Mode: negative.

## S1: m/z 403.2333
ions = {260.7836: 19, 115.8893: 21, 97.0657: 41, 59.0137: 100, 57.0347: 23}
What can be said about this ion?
Ion formula C20H35O8-; adduct and structure open. Observed at 434 s. CE 30.
Peak assignments: 57.0347: C3H5O-; 59.0137: C2H3O2-; 97.0657: C6H9O-

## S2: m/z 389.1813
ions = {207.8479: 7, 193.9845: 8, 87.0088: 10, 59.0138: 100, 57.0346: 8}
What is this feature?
Ion formula C18H29O9-; adduct and structure open. Observed at 434 s. CE 30.
Peak assignments: 57.0346: C3H5O-; 59.0138: C2H3O2-; 87.0088: C3H3O3-

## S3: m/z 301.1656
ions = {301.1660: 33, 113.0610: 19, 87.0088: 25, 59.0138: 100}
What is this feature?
Ion formula C15H25O6-; adduct and structure open. Observed at 434 s. CE 30.
Peak assignments: 59.0138: C2H3O2-; 87.0088: C3H3O3-; 113.0610: C6H9O2-; 301.1660: C15H25O6- precursor

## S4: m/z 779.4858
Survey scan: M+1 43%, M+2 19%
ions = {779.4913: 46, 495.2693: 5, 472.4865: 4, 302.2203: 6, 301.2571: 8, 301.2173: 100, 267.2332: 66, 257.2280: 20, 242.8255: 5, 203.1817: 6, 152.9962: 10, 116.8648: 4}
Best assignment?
PG 17:1_20:5, C43H73O10P, [M-H]-; phosphatidylglycerol (or its isomer BMP) by its class-specific fragments. Observed at 434 s. CE 30.
Peak assignments: 152.9962: C3H6O5P-; 257.2280: C19H29-; 267.2332: C17H31O2-; 301.2173: C20H29O2-; 779.4913: C43H72O10P- precursor

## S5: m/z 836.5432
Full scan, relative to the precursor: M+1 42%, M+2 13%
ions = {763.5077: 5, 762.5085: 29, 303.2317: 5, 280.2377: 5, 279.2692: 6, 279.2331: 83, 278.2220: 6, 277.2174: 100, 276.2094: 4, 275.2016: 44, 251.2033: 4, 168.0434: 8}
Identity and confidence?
Lipid: PC 36:6 (C44H76NO8P, [M+CH3COO]-). Observed at 434 s. CE 30.
Peak assignments: 168.0434: C4H11NO4P-; 275.2016: C18H27O2-; 277.2174: C18H29O2-; 279.2331: C18H31O2-; 279.2692: C19H35O-; 762.5085: C43H73NO8P-

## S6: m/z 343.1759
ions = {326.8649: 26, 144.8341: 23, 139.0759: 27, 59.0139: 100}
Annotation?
Ion formula C17H27O7-; adduct and structure open. Observed at 434 s. CE 30.
Peak assignments: 59.0139: C2H3O2-; 139.0759: C8H11O2-

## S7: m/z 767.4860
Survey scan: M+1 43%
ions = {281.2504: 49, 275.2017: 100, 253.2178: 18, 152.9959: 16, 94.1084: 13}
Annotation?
C42H72O10P-; most likely C42H73O10P as [M-H]-. No structure assigned. Class: Glycerophospholipids. Observed at 435 s. CE 30.
Peak assignments: 152.9959: C3H6O5P-; 253.2178: C16H29O2-; 275.2017: C18H27O2-

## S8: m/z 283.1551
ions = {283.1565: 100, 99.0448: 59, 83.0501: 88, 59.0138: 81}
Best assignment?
Ion formula C15H23O5-; adduct and structure open. Observed at 435 s. CE 30.
Peak assignments: 59.0138: C2H3O2-; 83.0501: C5H7O-; 99.0448: C5H7O2-; 283.1565: C15H23O5- precursor

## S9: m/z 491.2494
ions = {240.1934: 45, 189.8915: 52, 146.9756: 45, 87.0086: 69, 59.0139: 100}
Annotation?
Ion formula C23H39O11-; adduct and structure open. Another ion of the same compound would help confirm this. Observed at 435 s. CE 30.
Peak assignments: 59.0139: C2H3O2-; 87.0086: C3H3O3-

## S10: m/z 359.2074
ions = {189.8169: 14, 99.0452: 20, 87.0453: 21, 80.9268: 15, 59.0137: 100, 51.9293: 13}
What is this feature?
Ion formula C18H31O7-; adduct and structure open. Observed at 435 s. CE 30.
Peak assignments: 59.0137: C2H3O2-; 87.0453: C4H7O2-; 99.0452: C5H7O2-

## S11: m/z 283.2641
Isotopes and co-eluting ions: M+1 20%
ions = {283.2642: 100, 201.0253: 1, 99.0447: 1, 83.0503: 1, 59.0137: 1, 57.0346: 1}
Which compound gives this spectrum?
C18H35O2-; most likely C18H36O2 as [M-H]-. No structure assigned. Class: Fatty Acyls. Observed at 435 s. CE 30.
Peak assignments: 57.0346: C3H5O-; 59.0137: C2H3O2-; 83.0503: C5H7O-; 99.0447: C5H7O2-; 283.2642: C18H35O2- precursor

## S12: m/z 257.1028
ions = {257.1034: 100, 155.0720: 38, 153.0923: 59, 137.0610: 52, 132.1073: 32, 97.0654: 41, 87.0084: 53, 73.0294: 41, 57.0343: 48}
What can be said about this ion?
Ion formula C12H17O6-; adduct and structure open. Observed at 436 s. CE 30.
Peak assignments: 57.0343: C3H5O-; 73.0294: C3H5O2-; 87.0084: C3H3O3-; 97.0654: C6H9O-; 137.0610: C8H9O2-; 153.0923: C9H13O2-; 155.0720: C8H11O3-; 257.1034: C12H17O6- precursor

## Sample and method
Organism: Caenorhabditis elegans
Acquired on: Thermo Orbitrap ID-X Tribrid
Method: negative mode lipidomics, C18
Material: whole worms (day 1 adults)
Genotype: osm-8(dr170) mutant
Medium: NGM plates with OP50, 51 mM NaCl
Time: day 1 adult
Sample metadata: sample source: C.Elegans tissue
Title: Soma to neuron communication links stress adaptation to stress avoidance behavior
